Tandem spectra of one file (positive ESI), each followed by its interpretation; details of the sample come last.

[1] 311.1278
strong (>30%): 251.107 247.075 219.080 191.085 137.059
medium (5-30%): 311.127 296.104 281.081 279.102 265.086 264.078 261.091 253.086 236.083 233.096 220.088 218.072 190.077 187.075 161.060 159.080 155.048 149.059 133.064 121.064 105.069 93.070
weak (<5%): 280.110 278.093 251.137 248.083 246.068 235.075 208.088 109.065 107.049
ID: Ion formula C19H19O4+; adduct and structure open. Eluted at 607 s.
Peaks:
  311.127 = C19H19O4+ (precursor)
  296.104 = C18H16O4+•
  279.102 = C18H15O3+ (CH4O lost)
  264.078 = C17H12O3+•
  261.091 = C18H13O2+ (CH6O2 lost)
  253.086 = C16H13O3+ (C3H6O lost)
  251.107 = C17H15O2+ (C2H4O2 lost)
  247.075 = C17H11O2+ (C2H8O2 lost)
  236.083 = C16H12O2+•
  235.075 = C16H11O2+ (C3H8O2 lost)
  233.096 = C17H13O+ (C2H6O3 lost)
  219.080 = C16H11O+ (C3H8O3 lost)
  218.072 = C16H10O+•
  191.085 = C15H11+
  187.075 = C12H11O2+
  161.060 = C10H9O2+
  159.080 = C11H11O+
  155.048 = C11H7O+
  149.059 = C9H9O2+
  137.059 = C8H9O2+
  133.064 = C9H9O+
  121.064 = C8H9O+
  107.049 = C7H7O+
  105.069 = C8H9+
  93.070 = C7H9+

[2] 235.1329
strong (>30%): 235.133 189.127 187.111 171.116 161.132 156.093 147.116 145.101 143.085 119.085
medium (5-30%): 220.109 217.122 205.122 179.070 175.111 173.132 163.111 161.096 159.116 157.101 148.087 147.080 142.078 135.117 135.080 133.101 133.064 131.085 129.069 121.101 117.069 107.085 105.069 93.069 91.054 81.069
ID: Level 3: related to the [M+H]+ ion of Quadrone, CC1(C)CC23C4COC(=O)C2CCC1C3CC4=O, with -CH2 (-14.0157 Da). Ion C14H19O3+, neutral C14H18O3. Likely change: one CH2 fewer (demethylated form or lower homolog). The formula is firmer than the structure. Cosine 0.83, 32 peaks. Eluted at 607 s.
Peaks:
  235.133 = C14H19O3+ (precursor)
  217.122 = C14H17O2+ (H2O lost)
  189.127 = C13H17O+ (CH2O2 lost)
  175.111 = C12H15O+ (C2H4O2 lost)
  171.116 = C13H15+ (CH2O2 + H2O lost)
  161.132 = C12H17+ (C2H2O3 lost)
  161.096 = C11H13O+ (C3H6O2 lost)
  159.116 = C12H15+ (C2H4O3 lost)
  157.101 = C12H13+ (C2H6O3 lost)
  156.093 = C12H12+•
  147.116 = C11H15+ (C3H4O3 lost)
  147.080 = C10H11O+ (C4H8O2 lost)
  145.101 = C11H13+ (C3H6O3 lost)
  143.085 = C11H11+ (C3H8O3 lost)
  135.080 = C9H11O+
  133.101 = C10H13+
  133.064 = C9H9O+
  131.085 = C10H11+
  129.069 = C10H9+
  121.101 = C9H13+
  119.085 = C9H11+
  117.069 = C9H9+
  107.085 = C8H11+
  105.069 = C8H9+
  93.069 = C7H9+
  91.054 = C7H7+
  81.069 = C6H9+

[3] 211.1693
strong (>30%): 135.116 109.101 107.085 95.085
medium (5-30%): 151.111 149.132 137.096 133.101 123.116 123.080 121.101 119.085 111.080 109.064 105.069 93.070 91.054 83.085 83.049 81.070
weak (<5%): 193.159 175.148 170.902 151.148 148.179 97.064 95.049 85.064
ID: Ion formula C13H23O2+; adduct and structure open. Eluted at 608 s.
Peaks:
  151.148 = C11H19+ (C2H4O2 lost)
  151.111 = C10H15O+ (C3H8O lost)
  149.132 = C11H17+ (C2H6O2 lost)
  137.096 = C9H13O+ (C4H10O lost)
  135.116 = C10H15+ (C3H8O2 lost)
  133.101 = C10H13+ (C3H10O2 lost)
  123.116 = C9H15+ (C4H8O2 lost)
  123.080 = C8H11O+ (C5H12O lost)
  121.101 = C9H13+ (C4H10O2 lost)
  111.080 = C7H11O+
  109.101 = C8H13+
  109.064 = C7H9O+
  107.085 = C8H11+
  105.069 = C8H9+
  95.085 = C7H11+
  93.070 = C7H9+
  91.054 = C7H7+
  83.085 = C6H11+
  83.049 = C5H7O+
  81.070 = C6H9+

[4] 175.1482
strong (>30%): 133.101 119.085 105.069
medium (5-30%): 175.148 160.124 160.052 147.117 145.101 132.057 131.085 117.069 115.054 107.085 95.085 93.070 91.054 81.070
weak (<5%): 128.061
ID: Ion formula C13H19+; adduct and structure open. Eluted at 609 s.
Peaks:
  175.148 = C13H19+ (precursor)
  160.124 = C12H16+•
  147.117 = C11H15+ (C2H4 lost)
  145.101 = C11H13+ (C2H6 lost)
  133.101 = C10H13+ (C3H6 lost)
  131.085 = C10H11+ (C3H8 lost)
  119.085 = C9H11+ (C4H8 lost)
  117.069 = C9H9+ (C4H10 lost)
  107.085 = C8H11+ (C5H8 lost)
  105.069 = C8H9+ (C5H10 lost)
  95.085 = C7H11+ (C6H8 lost)
  93.070 = C7H9+ (C6H10 lost)
  91.054 = C7H7+ (C6H12 lost)
  81.070 = C6H9+ (C7H10 lost)

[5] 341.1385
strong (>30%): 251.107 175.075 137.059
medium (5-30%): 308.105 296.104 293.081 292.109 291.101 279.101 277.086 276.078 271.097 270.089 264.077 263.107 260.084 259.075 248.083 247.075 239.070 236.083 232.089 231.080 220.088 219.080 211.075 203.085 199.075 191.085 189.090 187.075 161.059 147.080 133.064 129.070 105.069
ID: Ion formula C20H21O5+; adduct and structure open. Eluted at 609 s.
Peaks:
  291.101 = C19H15O3+ (CH6O2 lost)
  279.101 = C18H15O3+ (C2H6O2 lost)
  277.086 = C18H13O3+ (C2H8O2 lost)
  276.078 = C18H12O3+•
  263.107 = C18H15O2+ (C2H6O3 lost)
  259.075 = C18H11O2+ (C2H10O3 lost)
  251.107 = C17H15O2+ (C3H6O3 lost)
  248.083 = C17H12O2+•
  247.075 = C17H11O2+ (C3H10O3 lost)
  239.070 = C15H11O3+
  231.080 = C17H11O+
  219.080 = C16H11O+
  211.075 = C14H11O2+
  203.085 = C16H11+
  199.075 = C13H11O2+
  191.085 = C15H11+
  189.090 = C12H13O2+
  187.075 = C12H11O2+
  175.075 = C11H11O2+
  161.059 = C10H9O2+
  147.080 = C10H11O+
  137.059 = C8H9O2+
  133.064 = C9H9O+
  129.070 = C10H9+
  105.069 = C8H9+
Chance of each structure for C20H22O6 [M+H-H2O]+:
  9% Dehydrodiconiferyl alcohol, COc1cc(C2Oc3c(OC)cc(C=CCO)cc3C2CO)ccc1O
  3% COc1cc(C2Oc3cc(C=CCO)cc(OC)c3C2CO)ccc1O
  88% something else

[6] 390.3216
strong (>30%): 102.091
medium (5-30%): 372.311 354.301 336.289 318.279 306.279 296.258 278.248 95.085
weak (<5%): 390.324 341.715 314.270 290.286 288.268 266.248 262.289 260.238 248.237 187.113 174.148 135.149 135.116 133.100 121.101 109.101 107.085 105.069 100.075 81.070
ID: C21H44NO5+; most likely C21H43NO5 as [M+H]+. No structure assigned. Eluted at 610 s.
Peaks:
  390.324 = C21H44NO5+ (precursor)
  336.289 = C21H38NO2+ (3 H2O lost)
  306.279 = C20H36NO+ (CH8O4 lost)
  296.258 = C18H34NO2+ (C3H10O3 lost)
  278.248 = C18H32NO+
  102.091 = C5H12NO+
  100.075 = C5H10NO+
  95.085 = C7H11+

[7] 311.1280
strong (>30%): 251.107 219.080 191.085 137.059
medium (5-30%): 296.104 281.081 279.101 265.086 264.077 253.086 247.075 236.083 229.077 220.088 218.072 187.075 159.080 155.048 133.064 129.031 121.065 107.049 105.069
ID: Ion formula C19H19O4+; adduct and structure open. Eluted at 610 s.
Peaks:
  279.101 = C18H15O3+ (CH4O lost)
  265.086 = C17H13O3+ (C2H6O lost)
  264.077 = C17H12O3+•
  253.086 = C16H13O3+ (C3H6O lost)
  251.107 = C17H15O2+ (C2H4O2 lost)
  247.075 = C17H11O2+ (C2H8O2 lost)
  236.083 = C16H12O2+•
  220.088 = C16H12O+•
  219.080 = C16H11O+ (C3H8O3 lost)
  218.072 = C16H10O+•
  191.085 = C15H11+
  187.075 = C12H11O2+
  159.080 = C11H11O+
  155.048 = C11H7O+
  137.059 = C8H9O2+
  133.064 = C9H9O+
  121.065 = C8H9O+
  107.049 = C7H7O+
  105.069 = C8H9+

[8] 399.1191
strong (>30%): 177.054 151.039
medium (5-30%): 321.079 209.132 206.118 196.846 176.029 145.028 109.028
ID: Unknown. Eluted at 611 s.

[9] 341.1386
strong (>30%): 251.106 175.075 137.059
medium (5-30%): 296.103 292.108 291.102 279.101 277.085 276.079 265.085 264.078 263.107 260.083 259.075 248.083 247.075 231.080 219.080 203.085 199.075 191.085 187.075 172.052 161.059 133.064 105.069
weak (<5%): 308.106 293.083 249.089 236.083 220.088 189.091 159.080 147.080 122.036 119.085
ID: Ion formula C20H21O5+; adduct and structure open. Eluted at 612 s.
Peaks:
  279.101 = C18H15O3+ (C2H6O2 lost)
  277.085 = C18H13O3+ (C2H8O2 lost)
  265.085 = C17H13O3+ (C3H8O2 lost)
  259.075 = C18H11O2+ (C2H10O3 lost)
  251.106 = C17H15O2+ (C3H6O3 lost)
  248.083 = C17H12O2+•
  247.075 = C17H11O2+ (C3H10O3 lost)
  231.080 = C17H11O+
  219.080 = C16H11O+
  203.085 = C16H11+
  199.075 = C13H11O2+
  191.085 = C15H11+
  189.091 = C12H13O2+
  187.075 = C12H11O2+
  175.075 = C11H11O2+
  161.059 = C10H9O2+
  159.080 = C11H11O+
  147.080 = C10H11O+
  137.059 = C8H9O2+
  133.064 = C9H9O+
  119.085 = C9H11+
  105.069 = C8H9+

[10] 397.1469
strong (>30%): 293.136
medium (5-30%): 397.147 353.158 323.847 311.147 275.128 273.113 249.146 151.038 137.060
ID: Ion formula C17H26NaO9+; adduct and structure open. Possibly formed in the source. Eluted at 613 s.
Peaks:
  397.147 = C17H26NaO9+ (precursor)
  293.136 = C14H22NaO5+
  249.146 = C13H22NaO3+
  151.038 = C8H7O3+
  137.060 = C8H9O2+

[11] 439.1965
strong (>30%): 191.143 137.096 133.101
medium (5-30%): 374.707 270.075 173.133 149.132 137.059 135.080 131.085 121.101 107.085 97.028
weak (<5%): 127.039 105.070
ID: Ion formula C22H31O9+; adduct and structure open. Eluted at 614 s.
Peaks:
  191.143 = C13H19O+
  173.133 = C13H17+
  149.132 = C11H17+
  137.096 = C9H13O+
  137.059 = C8H9O2+
  135.080 = C9H11O+
  133.101 = C10H13+
  131.085 = C10H11+
  127.039 = C6H7O3+
  121.101 = C9H13+
  107.085 = C8H11+
  105.070 = C8H9+
  97.028 = C5H5O2+

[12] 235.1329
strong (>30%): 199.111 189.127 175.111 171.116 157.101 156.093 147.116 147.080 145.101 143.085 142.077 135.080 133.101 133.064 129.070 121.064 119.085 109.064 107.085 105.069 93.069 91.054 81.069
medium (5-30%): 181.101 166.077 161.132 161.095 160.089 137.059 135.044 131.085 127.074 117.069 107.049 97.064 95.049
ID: Ion formula C14H19O3+; adduct and structure open. Eluted at 615 s.
Peaks:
  199.111 = C14H15O+ (2 H2O lost)
  189.127 = C13H17O+ (CH2O2 lost)
  181.101 = C14H13+ (3 H2O lost)
  175.111 = C12H15O+ (C2H4O2 lost)
  171.116 = C13H15+ (CH2O2 + H2O lost)
  166.077 = C13H10+•
  161.132 = C12H17+ (C2H2O3 lost)
  161.095 = C11H13O+ (C3H6O2 lost)
  157.101 = C12H13+ (C2H6O3 lost)
  156.093 = C12H12+•
  147.116 = C11H15+ (C3H4O3 lost)
  147.080 = C10H11O+ (C4H8O2 lost)
  145.101 = C11H13+ (C3H6O3 lost)
  143.085 = C11H11+ (C3H8O3 lost)
  142.077 = C11H10+•
  137.059 = C8H9O2+ (C6H10O lost)
  135.080 = C9H11O+
  135.044 = C8H7O2+
  133.101 = C10H13+
  133.064 = C9H9O+
  131.085 = C10H11+
  129.070 = C10H9+
  127.074 = C7H11O2+
  121.064 = C8H9O+
  119.085 = C9H11+
  117.069 = C9H9+
  109.064 = C7H9O+
  107.085 = C8H11+
  107.049 = C7H7O+
  105.069 = C8H9+
  97.064 = C6H9O+
  95.049 = C6H7O+
  93.069 = C7H9+
  91.054 = C7H7+
  81.069 = C6H9+

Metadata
Source: Sorghum bicolor
Mass spectrometer: Orbitrap Fusion
Method: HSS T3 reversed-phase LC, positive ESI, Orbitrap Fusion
Strain: accession PI29
Material: root
Data set: Sorghum Root Metabolomics
MassIVE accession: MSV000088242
